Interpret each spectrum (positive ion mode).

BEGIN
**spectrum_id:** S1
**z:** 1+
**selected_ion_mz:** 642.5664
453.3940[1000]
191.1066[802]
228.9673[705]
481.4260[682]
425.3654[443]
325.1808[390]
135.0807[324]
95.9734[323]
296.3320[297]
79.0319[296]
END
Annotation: Peaks explained: 481.4260 C30H57O4+, 453.3940 C28H53O4+, 191.1066 C12H15O2+, 135.0807 C9H11O+. Composition C38H76NO6+; not identified further. Likely class: Glycerolipids. Confidence 1.00. RT 763 s. Energy setting: 23.

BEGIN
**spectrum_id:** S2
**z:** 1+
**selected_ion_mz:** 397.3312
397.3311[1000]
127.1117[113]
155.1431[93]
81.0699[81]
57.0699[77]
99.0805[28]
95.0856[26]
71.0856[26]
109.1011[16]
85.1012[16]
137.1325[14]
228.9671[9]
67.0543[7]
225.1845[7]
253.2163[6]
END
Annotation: Assigned ions: 155.1431 C10H19O+, 127.1117 C8H15O+, 99.0805 C6H11O+, 95.0856 C7H11+, 81.0699 C6H9+, 57.0699 C4H9+. Composition C24H45O4+; not identified further. Likely class: Fatty Acyls. May be an in-source fragment. Confidence 0.99. RT 755 s. Energy setting: 23.

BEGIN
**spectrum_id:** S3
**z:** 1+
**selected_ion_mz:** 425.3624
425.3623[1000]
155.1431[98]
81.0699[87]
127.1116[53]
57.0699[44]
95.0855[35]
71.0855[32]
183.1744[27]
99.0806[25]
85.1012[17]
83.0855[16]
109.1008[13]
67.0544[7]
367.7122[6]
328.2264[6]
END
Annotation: Assigned ions: 155.1431 C10H19O+, 127.1116 C8H15O+, 95.0855 C7H11+, 81.0699 C6H9+, 71.0855 C5H11+, 57.0699 C4H9+. Composition C26H49O4+; not identified further. May be an in-source fragment. Confidence 1.00. RT 755 s. Energy setting: 23.

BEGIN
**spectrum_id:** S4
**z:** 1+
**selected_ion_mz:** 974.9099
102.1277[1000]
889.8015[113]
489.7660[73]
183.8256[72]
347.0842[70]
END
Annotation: Composition C62H120NO6+; not identified further. Likely class: Glycerolipids. Confidence 0.93. RT 761 s. Energy setting: 23.

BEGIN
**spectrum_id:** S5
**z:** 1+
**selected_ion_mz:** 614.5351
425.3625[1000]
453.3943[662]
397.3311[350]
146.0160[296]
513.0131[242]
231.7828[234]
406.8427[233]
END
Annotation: C36H72NO6+; most likely C36H68O6 as [M+NH4]+. No structure assigned. Likely class: Glycerolipids. Confidence 0.94. RT 761 s. Energy setting: 23.

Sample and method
Organism or sample type: Homo sapiens
Instrument: Thermo Orbitrap Exploris 240
Strain: HFF-hTERT fibroblasts
Treatment: HCMV infection (TB40/E-GFP)
Material: cultured fibroblast cells
Time: 72 hours post infection
Run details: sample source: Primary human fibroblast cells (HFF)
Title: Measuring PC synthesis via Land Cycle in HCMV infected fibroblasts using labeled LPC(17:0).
